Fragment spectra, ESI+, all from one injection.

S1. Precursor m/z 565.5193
strong (>30%): 247.2417 [C18H31+] 265.2523 [C18H33O+] 284.2947
medium (5-30%): 83.0862 [C6H11+] 95.0859 [C7H11+] 97.1016 [C7H13+] 109.1015 [C8H13+] 121.1008 [C9H13+] 125.0956 [C8H13O+] 135.1167 [C10H15+] 139.1116 [C9H15O+] 149.1323 [C11H17+] 153.1273 [C10H17O+] 163.1477 [C12H19+] 167.1424 [C11H19O+] 177.1634 [C13H21+] 191.1792 [C14H23+] 248.2452 266.2556 283.2637 [C18H35O2+] 285.2980 529.4988 [C36H65O2+ loss of 2 H2O]
Assignment: The ion is C36H69O4+. Elutes at 9.0 min.

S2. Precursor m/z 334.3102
strong (>30%): 98.0601 [C5H8NO+] 334.3101 [C22H40NO+ (precursor)]
medium (5-30%): 72.0817 [C4H10N+] 109.1015 [C8H13+] 126.0913 [C7H12NO+] 140.1070 [C8H14NO+] 154.1218 [C9H16NO+] 168.1385 [C10H18NO+] 182.1537 [C11H20NO+] 196.1699 [C12H22NO+] 210.1853 [C13H24NO+] 224.2004 [C14H26NO+]
weak (<5%): 95.0862 [C7H11+] 99.0628 123.1185 180.1364 222.1821 236.2001 [C15H26NO+ loss of C7H14] 238.2154 250.2181 252.2309 278.2489 [C18H32NO+ loss of C4H8]
Assignment: The ion is C22H40NO+. Elutes at 9.0 min.

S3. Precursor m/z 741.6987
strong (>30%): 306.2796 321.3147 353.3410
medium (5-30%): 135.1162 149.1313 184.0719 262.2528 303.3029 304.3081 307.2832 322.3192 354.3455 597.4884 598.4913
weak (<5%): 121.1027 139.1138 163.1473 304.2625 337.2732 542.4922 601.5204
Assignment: Unassigned. Elutes at 10.1 min.

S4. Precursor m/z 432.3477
strong (>30%): 120.0810 [C8H10N+] 166.0859 [C9H12NO2+]
medium (5-30%): 121.0844 149.0592 [C9H9O2+] 167.0901
weak (<5%): 131.0482 [C9H7O+] 151.0760 309.2791
Assignment: Level 2: C27H45NO3 | [M+H]+ | CCCCCCCCCCCCCCCCCC(=O)NC(Cc1ccccc1)C(=O)O Branching and double-bond position are not determined by this spectrum. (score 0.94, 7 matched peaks). Elutes at 9.4 min.

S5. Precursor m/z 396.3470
strong (>30%): 86.0972 [C5H12N+] 132.1015 [C6H14NO2+]
medium (5-30%): 95.0867 109.1007 [C8H13+] 121.1001 130.0864 133.1048 135.1155 184.0755 265.2509 309.3142
weak (<5%): 72.0820 81.0714 87.1010 93.0709 97.1027 107.0853 [C8H11+] 247.2433
Assignment: FA 18:1 amide of leucine, C24H45NO3, [M+H]+ (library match). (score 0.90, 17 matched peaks). Elutes at 9.0 min.

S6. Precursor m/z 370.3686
strong (>30%): 311.2951 [C20H39O2+ loss of C3H9N]
medium (5-30%): 309.2799 312.2972 352.3590 [C23H46NO+ loss of H2O] 353.3605 370.3691 [C23H48NO2+ (precursor)]
weak (<5%): 81.0697 95.0852 109.0996 133.1003 [C10H13+] 135.1167 [C10H15+] 313.3041 368.4232
Assignment: The ion is C23H48NO2+. Elutes at 9.6 min.
Chance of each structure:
- Choline stearate, CCCCCCCCCCCCCCCCCC(=O)OCC[N+](C)(C)C as [M]+ 30%
- NAE 21:0, CCCCCCCCCCCCCCCCCCCCC(=O)NCCO as [M+H]+ 4%
- other 66%

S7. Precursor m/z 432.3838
strong (>30%): 105.0702 [C8H9+] 122.0960 [C8H12N+] 414.3714 [C28H48NO+ loss of H2O]
medium (5-30%): 106.0735 120.0773 123.0953 135.1138 148.0761 [C9H10NO+] 149.1082 151.0742 166.0519 177.1390 204.1376 [C13H18NO+] 309.2809 414.3260 415.3732 416.3783 430.3326 430.3794
weak (<5%): 190.1200
Assignment: The ion is C28H50NO2+. Elutes at 9.3 min.

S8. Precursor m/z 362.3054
strong (>30%): 81.0344 [C5H5O+] 294.2782 [C19H36NO+ loss of C4H4O]
medium (5-30%): 83.0861 [C6H11+] 93.0708 [C7H9+] 95.0855 [C7H11+] 97.1038 98.0600 [C5H8NO+] 109.1007 [C8H13+] 121.1008 [C9H13+] 135.1170 [C10H15+] 149.1321 [C11H17+] 163.1471 247.2400 265.2510 295.2809
weak (<5%): 67.0549 [C5H7+] 69.0718 107.0841 122.1056 123.1168 [C9H15+] 137.1327 [C10H17+] 266.2587
Assignment: The ion is C23H40NO2+. Elutes at 9.1 min.

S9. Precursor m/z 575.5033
strong (>30%): 575.5035 [C37H67O4+ (precursor)]
medium (5-30%): 81.0717 95.0856 [C7H11+] 109.1016 [C8H13+] 123.1158 133.1007 [C10H13+] 137.1317 [C10H17+] 175.1472 [C13H19+] 239.2373 [C16H31O+] 263.2361 [C18H31O+]
weak (<5%): 85.1018 [C6H13+] 93.0700 [C7H9+] 97.0996 107.0864 [C8H11+] 119.0857 [C9H11+] 121.1031 135.1174 [C10H15+] 147.1174 [C11H15+] 149.1320 [C11H17+] 161.1301 240.2406 264.2419
Assignment: Likely formula C37H68O5 ([M+H-H2O]+, ion C37H67O4+). Elutes at 9.8 min.

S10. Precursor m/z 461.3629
strong (>30%): 149.0595 [C9H9O2+] 177.0543 [C10H9O3+] 179.0701 [C10H11O3+] 195.0648 [C10H11O4+]
medium (5-30%): 93.0689 150.0628 151.0704 165.0908 [C10H13O2+] 167.0716 177.0903 [C11H13O2+] 178.0569 189.1266 [C13H17O+] 191.1060 [C12H15O2+] 196.0668 203.1065 [C13H15O2+] 217.1229 [C14H17O2+] 219.1046 224.1433 443.3505 [C29H47O3+ loss of H2O]
weak (<5%): 175.0761 [C11H11O2+] 180.0728 229.1223 [C15H17O2+]
Assignment: The ion is C29H49O4+. Class: Prenol lipids. Elutes at 10.1 min.

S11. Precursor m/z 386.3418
strong (>30%): 105.0700 [C8H9+] 386.3412 [C26H44NO+ (precursor)]
medium (5-30%): 106.0733 122.0963 [C8H12N+] 148.0754 [C9H10NO+]
weak (<5%): 103.0543
Assignment: The ion is C26H44NO+. Elutes at 9.5 min.

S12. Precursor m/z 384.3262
strong (>30%): 105.0699 [C8H9+]
medium (5-30%): 106.0732 122.0962 [C8H12N+] 148.0754 [C9H10NO+] 384.3262 [C26H42NO+ (precursor)]
weak (<5%): 95.0861 103.0550 190.1220 204.1381
Assignment: Likely formula C26H41NO ([M+H]+, ion C26H42NO+). Elutes at 9.1 min.

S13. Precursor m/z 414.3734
strong (>30%): 105.0701 [C8H9+] 122.0961 [C8H12N+] 414.3729 [C28H48NO+ (precursor)]
medium (5-30%): 106.0729 148.0763 [C9H10NO+]
weak (<5%): 151.0760 204.1381 218.1566 394.4038
Assignment: Likely formula C28H47NO ([M+H]+, ion C28H48NO+). Elutes at 10.0 min.

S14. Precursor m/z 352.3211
strong (>30%): 88.0763 [C4H10NO+]
medium (5-30%): 81.0720 83.0863 [C6H11+] 93.0720 95.0861 [C7H11+] 107.0853 [C8H11+] 109.1016 [C8H13+] 121.1022 [C9H13+] 123.1171 [C9H15+] 135.1161 [C10H15+] 149.1332 [C11H17+] 265.2514 [C18H33O+ loss of C4H9NO] 334.3098 [C22H40NO+ loss of H2O]
weak (<5%): 69.0715 71.0491 79.0550 [C6H7+] 89.0803 97.1017 [C7H13+] 292.2996
Assignment: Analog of FA 18:1 amide of threonine; mass difference -31.9898, -O2. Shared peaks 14, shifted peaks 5. Likely C22H41NO2, observed as [M+H]+. Reads as two oxygens fewer. The link is tentative. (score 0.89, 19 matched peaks). Elutes at 8.9 min.

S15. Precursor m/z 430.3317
strong (>30%): 120.0807 [C8H10N+] 166.0860 [C9H12NO2+]
medium (5-30%): 121.0841
weak (<5%): 103.0544 131.0485 [C9H7O+] 149.0599 [C9H9O2+] 149.1068 167.0892
Assignment: The ion is C27H44NO3+. Class: Carboxylic acids and derivatives. Elutes at 8.9 min.

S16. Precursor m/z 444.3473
strong (>30%): 120.0805 [C8H10N+] 180.1016 [C10H14NO2+]
medium (5-30%): 105.0685 121.0640 [C8H9O+] 121.0856 122.0971 [C8H12N+] 165.0905 [C10H13O2+] 386.3408 [C26H44NO+ loss of C2H2O2]
weak (<5%): 103.0556 163.0756 181.1032 309.2785 387.3459
Assignment: Likely formula C28H45NO3 ([M+H]+, ion C28H46NO3+). Elutes at 9.5 min.
Chance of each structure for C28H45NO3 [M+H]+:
- CCCCCCCCCCCCCCCC=CC(=O)NC(Cc1ccccc1)C(=O)OC (in silico) 19%
- other 81%

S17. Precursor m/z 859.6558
strong (>30%): 166.0861 [C9H12NO2+]
medium (5-30%): 120.0807 [C8H10N+] 167.0896 430.3297 431.3354
weak (<5%): 184.0738 597.4882 [C39H65O4+]
Assignment: The ion is C54H87N2O6+. Elutes at 9.0 min.

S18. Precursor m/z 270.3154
strong (>30%): 270.3148 [C18H40N+ (precursor)]
medium (5-30%): 71.0855 [C5H11+] 85.1016 [C6H13+]
Assignment: The ion is C18H40N+. Class: Organonitrogen compounds. Elutes at 8.9 min.

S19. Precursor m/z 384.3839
strong (>30%): 105.0699 [C8H9+] 366.3723 [C24H48NO+ loss of H2O] 367.3594
medium (5-30%): 85.0989 88.0756 [C4H10NO+] 95.0857 [C7H11+] 122.0971 [C8H12N+] 123.1171 [C9H15+] 284.2953 [C18H38NO+] 368.3608 384.3825 [C24H50NO2+ (precursor)]
Assignment: Likely formula C24H49NO2 ([M+H]+, ion C24H50NO2+). Elutes at 10.0 min.
Chance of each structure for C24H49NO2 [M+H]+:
- NAE 22:0, CCCCCCCCCCCCCCCCCCCCCC(=O)NCCO 26%
- N-(1-hydroxyhexan-2-yl)octadecanamide, CCCCCCCCCCCCCCCCCC(=O)NC(CO)CCCC 4%
- other 70%

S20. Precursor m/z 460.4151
strong (>30%): 105.0700 [C8H9+] 442.4046 [C30H52NO+ loss of H2O] 443.4083
medium (5-30%): 122.0963 [C8H12N+] 148.0751 [C9H10NO+] 444.4116
weak (<5%): 106.0734
Assignment: Likely formula C30H53NO2 ([M+H]+, ion C30H54NO2+). Elutes at 9.8 min.

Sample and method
Source given for the study: food metagenome
Acquired on: maXis
Preparation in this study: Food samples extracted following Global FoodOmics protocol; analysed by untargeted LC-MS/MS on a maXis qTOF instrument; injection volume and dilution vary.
Sample: method: dilution 5x; material: peanut
Data set: GFOP - subsets - Qemistree
Repository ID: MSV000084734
